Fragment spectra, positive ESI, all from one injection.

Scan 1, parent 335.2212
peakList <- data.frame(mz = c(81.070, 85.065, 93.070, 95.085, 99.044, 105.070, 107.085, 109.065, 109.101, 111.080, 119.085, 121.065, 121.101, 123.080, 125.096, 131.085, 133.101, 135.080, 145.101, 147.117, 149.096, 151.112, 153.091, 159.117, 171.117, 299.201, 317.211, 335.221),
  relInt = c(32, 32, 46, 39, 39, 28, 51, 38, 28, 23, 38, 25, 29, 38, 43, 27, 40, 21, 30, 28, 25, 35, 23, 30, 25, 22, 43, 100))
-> Fragments: 317.211 C20H29O3+, 107.085 C8H11+, 93.070 C7H9+. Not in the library, but it fragments like 7-ethenyl-1,4a,7-trimethyl-6-oxo-2,3,4,8,8a,9,10,10a-octahydrophenanthrene-1-carboxylic acid (C=CC1(C)CC2=C(CC1=O)C1(C)CCCC(C)(C(=O)O)C1CC2) offset by +18.0106 = +H2O. That gives C20H31O4+. Treat the relationship as a lead only. It comes off at 267 s.

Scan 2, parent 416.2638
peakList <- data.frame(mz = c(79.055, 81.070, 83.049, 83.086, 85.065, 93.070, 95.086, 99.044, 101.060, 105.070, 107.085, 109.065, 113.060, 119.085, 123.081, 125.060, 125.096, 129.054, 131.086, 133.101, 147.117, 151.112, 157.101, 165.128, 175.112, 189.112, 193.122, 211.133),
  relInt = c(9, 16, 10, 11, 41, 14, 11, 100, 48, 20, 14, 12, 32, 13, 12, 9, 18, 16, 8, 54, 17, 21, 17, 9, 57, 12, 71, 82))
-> Main product ions: 211.133 C12H19O3+, 193.122 C12H17O2+, 99.044 C5H7O2+. C21H38NO7+; most likely C21H34O7 as [M+NH4]+. No structure assigned. Confidence 0.94. It comes off at 276 s.

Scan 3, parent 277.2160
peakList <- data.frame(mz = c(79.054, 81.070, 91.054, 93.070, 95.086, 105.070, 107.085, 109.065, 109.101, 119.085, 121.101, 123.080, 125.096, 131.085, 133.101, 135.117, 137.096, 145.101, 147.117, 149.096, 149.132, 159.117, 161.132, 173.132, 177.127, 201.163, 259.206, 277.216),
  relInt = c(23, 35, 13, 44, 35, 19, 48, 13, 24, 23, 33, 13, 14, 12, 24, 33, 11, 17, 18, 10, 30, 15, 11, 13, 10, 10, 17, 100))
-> Peaks explained: 135.117 C10H15+, 121.101 C9H13+, 107.085 C8H11+, 95.086 C7H11+, 93.070 C7H9+, 81.070 C6H9+. Ion formula C18H29O2+; adduct and structure open. Confidence 1.00. It comes off at 275 s.

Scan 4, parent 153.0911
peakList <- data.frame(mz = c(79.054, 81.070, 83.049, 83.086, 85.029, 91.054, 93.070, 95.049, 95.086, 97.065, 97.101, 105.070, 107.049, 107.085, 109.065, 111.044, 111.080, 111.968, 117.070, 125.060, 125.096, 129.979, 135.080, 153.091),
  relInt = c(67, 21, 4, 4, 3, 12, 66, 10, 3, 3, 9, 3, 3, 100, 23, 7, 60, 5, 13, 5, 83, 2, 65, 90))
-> Main product ions: 135.080 C9H11O+, 125.096 C8H13O+, 111.080 C7H11O+, 107.085 C8H11+, 93.070 C7H9+, 79.054 C6H7+. Ion formula C9H13O2+; adduct and structure open. Confidence 1.00. It comes off at 259 s.

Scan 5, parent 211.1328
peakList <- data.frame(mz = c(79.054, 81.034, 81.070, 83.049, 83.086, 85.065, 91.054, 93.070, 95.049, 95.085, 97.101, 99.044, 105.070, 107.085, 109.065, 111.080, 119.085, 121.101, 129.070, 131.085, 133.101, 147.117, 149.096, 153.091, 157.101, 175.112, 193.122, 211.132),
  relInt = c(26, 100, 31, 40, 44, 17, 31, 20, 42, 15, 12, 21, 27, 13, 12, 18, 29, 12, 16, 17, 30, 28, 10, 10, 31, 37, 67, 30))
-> Main product ions: 193.122 C12H17O2+, 95.049 C6H7O+, 83.086 C6H11+, 81.034 C5H5O+. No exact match. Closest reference: Brassylic acid, O=C(O)CCCCCCCCCCCC(=O)O ([M+H-H2O]+ 227.1642), shifted by -16.0313 (-CH4). Ion formula C12H19O3+. The scaffold is a hypothesis. It comes off at 263 s.

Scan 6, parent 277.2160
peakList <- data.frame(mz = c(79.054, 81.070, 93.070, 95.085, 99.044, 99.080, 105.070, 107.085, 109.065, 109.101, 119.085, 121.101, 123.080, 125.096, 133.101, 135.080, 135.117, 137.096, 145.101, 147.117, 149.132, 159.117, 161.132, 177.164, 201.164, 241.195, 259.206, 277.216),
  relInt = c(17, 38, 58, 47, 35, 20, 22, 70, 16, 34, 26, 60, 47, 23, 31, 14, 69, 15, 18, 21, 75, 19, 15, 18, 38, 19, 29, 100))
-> Main product ions: 149.132 C11H17+, 135.117 C10H15+, 123.080 C8H11O+, 121.101 C9H13+, 107.085 C8H11+, 93.070 C7H9+. Ion formula C18H29O2+; adduct and structure open. Confidence 1.00. It comes off at 281 s.

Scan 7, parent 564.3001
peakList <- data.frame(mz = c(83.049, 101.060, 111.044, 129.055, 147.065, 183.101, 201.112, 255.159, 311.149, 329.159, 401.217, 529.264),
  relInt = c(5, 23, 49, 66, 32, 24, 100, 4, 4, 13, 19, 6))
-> Peaks explained: 201.112 C10H17O4+, 147.065 C6H11O4+, 129.055 C6H9O3+, 111.044 C6H7O2+. C26H46NO12+; most likely C26H42O12 as [M+NH4]+. No structure assigned. Confidence 0.98. It comes off at 282 s.
Structure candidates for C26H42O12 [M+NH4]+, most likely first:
  O=C(O)CCCCC(=O)OCCCCOC(=O)CCCCC(=O)OCCCCOC(=O)CCCCC(=O)O (in silico), p=0.18
  other, p=0.82

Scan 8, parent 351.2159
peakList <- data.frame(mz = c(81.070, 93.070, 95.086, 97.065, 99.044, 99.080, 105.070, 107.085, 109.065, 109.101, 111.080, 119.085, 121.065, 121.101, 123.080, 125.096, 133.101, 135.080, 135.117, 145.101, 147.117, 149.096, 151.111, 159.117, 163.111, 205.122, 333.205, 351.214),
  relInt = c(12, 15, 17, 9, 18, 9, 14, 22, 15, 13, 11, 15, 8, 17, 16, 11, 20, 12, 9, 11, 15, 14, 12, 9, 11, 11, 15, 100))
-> Main product ions: 133.101 C10H13+, 107.085 C8H11+, 99.044 C5H7O2+. Ion formula C20H31O5+; adduct and structure open. Confidence 0.95. It comes off at 274 s.

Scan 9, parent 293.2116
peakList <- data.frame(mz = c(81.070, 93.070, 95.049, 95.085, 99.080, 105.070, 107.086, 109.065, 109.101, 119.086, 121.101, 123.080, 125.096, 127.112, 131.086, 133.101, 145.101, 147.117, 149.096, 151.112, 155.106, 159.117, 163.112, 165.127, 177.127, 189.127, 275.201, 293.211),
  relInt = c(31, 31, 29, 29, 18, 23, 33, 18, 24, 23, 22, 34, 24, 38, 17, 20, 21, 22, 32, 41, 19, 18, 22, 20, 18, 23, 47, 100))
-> Fragment formulas: 275.201 C18H27O2+, 151.112 C10H15O+. Ion formula C18H29O3+; adduct and structure open. Confidence 1.00. It comes off at 270 s.

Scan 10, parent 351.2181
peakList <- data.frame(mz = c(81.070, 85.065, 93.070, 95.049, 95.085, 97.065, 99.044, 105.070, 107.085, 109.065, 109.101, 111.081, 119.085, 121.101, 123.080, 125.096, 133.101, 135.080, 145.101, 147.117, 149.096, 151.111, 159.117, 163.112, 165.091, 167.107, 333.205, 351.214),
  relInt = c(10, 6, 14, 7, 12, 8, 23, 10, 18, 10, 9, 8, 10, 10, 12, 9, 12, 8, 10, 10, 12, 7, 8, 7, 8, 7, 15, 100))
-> Not annotated. It comes off at 272 s.

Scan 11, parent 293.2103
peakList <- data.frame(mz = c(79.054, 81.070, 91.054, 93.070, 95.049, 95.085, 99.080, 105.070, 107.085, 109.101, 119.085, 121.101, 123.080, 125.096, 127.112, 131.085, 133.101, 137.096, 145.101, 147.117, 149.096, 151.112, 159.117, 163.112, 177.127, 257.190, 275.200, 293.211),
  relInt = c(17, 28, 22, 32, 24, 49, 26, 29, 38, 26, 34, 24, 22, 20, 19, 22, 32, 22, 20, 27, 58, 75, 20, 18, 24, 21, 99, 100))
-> Fragments: 275.200 C18H27O2+, 151.112 C10H15O+, 149.096 C10H13O+. Ion formula C18H29O3+; adduct and structure open. Confidence 1.00. It comes off at 273 s.

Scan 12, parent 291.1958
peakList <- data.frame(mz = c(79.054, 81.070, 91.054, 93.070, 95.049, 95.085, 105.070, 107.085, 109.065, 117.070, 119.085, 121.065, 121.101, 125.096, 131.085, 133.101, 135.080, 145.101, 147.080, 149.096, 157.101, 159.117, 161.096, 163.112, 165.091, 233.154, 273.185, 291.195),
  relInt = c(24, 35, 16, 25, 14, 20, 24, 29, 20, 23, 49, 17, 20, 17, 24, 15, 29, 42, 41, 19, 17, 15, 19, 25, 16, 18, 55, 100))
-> Peaks explained: 273.185 C18H25O2+, 147.080 C10H11O+, 145.101 C11H13+, 119.085 C9H11+. Ion formula C18H27O3+; adduct and structure open. Confidence 1.00. It comes off at 274 s.

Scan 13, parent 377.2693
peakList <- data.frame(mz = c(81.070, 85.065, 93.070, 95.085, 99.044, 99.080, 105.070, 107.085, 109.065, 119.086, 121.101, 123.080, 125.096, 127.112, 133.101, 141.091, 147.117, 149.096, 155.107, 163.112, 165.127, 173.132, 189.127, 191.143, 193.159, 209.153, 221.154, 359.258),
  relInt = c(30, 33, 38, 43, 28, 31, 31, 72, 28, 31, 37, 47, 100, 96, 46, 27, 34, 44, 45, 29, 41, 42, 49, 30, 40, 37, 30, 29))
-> Main product ions: 127.112 C8H15O+, 125.096 C8H13O+. The ion is best explained as C23H37O4+. It comes off at 275 s.

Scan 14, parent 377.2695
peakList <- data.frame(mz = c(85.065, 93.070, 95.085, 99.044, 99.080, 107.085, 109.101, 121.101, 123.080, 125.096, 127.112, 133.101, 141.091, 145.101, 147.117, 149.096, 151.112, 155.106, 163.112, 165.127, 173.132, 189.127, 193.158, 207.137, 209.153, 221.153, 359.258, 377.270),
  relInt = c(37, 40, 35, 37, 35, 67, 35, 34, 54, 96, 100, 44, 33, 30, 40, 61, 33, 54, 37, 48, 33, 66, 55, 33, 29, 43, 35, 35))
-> Assigned ions: 127.112 C8H15O+, 125.096 C8H13O+, 107.085 C8H11+. Precursor ion composition C23H37O4+; no structure assigned. It comes off at 269 s.

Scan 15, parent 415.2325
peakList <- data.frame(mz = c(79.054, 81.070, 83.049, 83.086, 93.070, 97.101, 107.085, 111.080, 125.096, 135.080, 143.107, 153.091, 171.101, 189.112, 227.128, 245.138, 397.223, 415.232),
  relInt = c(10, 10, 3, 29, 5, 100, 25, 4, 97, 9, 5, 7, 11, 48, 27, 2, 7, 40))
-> Fragments: 189.112 C9H17O4+, 125.096 C8H13O+, 97.101 C7H13+, 83.086 C6H11+. Ion formula C21H35O8+; adduct and structure open. Confidence 0.94. It comes off at 261 s.

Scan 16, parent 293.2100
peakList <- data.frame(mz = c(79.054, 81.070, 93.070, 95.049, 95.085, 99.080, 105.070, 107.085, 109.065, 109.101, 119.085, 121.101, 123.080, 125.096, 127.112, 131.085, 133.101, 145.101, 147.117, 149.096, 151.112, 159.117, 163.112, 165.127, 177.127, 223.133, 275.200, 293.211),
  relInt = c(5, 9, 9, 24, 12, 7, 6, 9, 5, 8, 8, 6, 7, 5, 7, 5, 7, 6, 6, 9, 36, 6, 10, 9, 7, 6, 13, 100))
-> Main product ions: 151.112 C10H15O+, 95.049 C6H7O+. Ion formula C18H29O3+; adduct and structure open. Confidence 1.00. It comes off at 264 s.

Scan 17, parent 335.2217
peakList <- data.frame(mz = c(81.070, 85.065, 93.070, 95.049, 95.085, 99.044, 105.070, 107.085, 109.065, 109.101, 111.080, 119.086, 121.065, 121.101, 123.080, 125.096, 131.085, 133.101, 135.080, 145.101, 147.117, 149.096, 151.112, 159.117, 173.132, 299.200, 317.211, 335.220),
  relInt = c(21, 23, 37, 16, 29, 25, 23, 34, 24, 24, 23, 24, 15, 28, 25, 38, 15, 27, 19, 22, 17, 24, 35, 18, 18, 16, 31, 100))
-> Peaks explained: 151.112 C10H15O+, 125.096 C8H13O+, 107.085 C8H11+, 93.070 C7H9+. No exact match. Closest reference: FA 18:2;O3 ([M+H-2H2O]+ 293.2111), shifted by +42.0106 (+C2H2O). That gives C20H31O4+. The formula is firmer than the structure. It comes off at 273 s.

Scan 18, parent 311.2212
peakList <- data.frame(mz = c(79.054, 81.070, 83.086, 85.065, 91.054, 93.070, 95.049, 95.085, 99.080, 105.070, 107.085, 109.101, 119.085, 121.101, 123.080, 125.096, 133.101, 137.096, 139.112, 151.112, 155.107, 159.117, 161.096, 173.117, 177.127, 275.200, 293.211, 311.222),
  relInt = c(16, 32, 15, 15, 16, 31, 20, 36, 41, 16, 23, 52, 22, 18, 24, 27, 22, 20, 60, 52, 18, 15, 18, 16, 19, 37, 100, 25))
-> Assigned ions: 293.211 C18H29O3+, 151.112 C10H15O+, 139.112 C9H15O+, 109.101 C8H13+. Ion formula C18H31O4+; adduct and structure open. Confidence 1.00. It comes off at 268 s.

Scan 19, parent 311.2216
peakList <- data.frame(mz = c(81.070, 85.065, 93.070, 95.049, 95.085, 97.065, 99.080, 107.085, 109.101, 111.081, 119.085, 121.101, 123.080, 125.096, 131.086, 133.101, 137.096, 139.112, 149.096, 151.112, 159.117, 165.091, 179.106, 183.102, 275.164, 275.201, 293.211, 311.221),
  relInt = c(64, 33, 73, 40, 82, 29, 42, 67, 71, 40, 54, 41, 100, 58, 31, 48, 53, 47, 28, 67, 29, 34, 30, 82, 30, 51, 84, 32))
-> Fragment formulas: 293.211 C18H29O3+, 183.102 C10H15O3+, 123.080 C8H11O+, 95.085 C7H11+. Ion formula C18H31O4+; adduct and structure open. Confidence 1.00. It comes off at 274 s.
Structure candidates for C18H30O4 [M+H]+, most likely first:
  Sterebin A, CC(=O)C=CC1C(C)(O)C(O)C(O)C2C(C)(C)CCCC21C, p=0.17
  other, p=0.83

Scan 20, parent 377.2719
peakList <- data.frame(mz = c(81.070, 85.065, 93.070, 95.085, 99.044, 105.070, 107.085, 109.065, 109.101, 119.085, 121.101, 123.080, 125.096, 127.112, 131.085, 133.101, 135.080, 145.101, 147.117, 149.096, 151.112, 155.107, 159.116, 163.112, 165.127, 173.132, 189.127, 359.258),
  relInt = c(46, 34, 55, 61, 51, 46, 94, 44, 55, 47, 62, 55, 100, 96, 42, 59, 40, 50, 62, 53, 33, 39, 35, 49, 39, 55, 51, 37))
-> Peaks explained: 127.112 C8H15O+, 125.096 C8H13O+, 121.101 C9H13+, 107.085 C8H11+. Precursor ion composition C20H41O4S+; no structure assigned. It comes off at 282 s.

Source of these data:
Organism listed for the study: Homo sapiens
Mass spectrometer: Q Exactive
Preparation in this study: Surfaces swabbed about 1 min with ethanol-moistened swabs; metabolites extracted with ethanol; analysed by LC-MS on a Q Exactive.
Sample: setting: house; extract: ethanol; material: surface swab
Data set: Homechem LCMS data
Repository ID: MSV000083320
